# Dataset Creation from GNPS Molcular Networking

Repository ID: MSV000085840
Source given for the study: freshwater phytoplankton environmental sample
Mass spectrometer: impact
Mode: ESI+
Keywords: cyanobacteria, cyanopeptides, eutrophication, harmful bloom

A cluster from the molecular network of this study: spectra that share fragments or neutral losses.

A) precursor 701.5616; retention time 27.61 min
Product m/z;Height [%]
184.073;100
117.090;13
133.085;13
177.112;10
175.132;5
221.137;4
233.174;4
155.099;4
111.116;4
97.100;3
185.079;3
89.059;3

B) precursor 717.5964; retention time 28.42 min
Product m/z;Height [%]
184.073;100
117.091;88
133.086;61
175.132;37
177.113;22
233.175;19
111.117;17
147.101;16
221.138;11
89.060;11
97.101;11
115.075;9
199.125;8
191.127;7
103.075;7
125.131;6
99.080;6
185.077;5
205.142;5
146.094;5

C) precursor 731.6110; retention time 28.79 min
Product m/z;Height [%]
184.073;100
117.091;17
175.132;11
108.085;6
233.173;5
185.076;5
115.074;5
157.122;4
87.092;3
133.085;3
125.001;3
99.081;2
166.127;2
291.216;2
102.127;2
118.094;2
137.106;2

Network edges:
C - A: 30.049 (+C2H6)
B - A: 16.035 (+CH4)

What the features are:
C: Peaks explained: 184.073 C5H15NO4P+, 175.132 C9H19O3+, 157.122 C9H17O2+, 117.091 C6H13O2+, 115.074 C6H11O2+. Fragments are those of a sphingomyelin. Mass fits SM 36:1;O2, C41H83N2O6P, as [M+H]+.
A: SM 34:2;O2, C39H77N2O6P, [M+H]+; sphingomyelin by its class-specific fragments. Only the total of carbons and double bonds is known.
B: [M+H]+ of SM 35:1;O2, C40H81N2O6P (rule-based lipid annotation). Sum composition; the individual chains are not resolved.
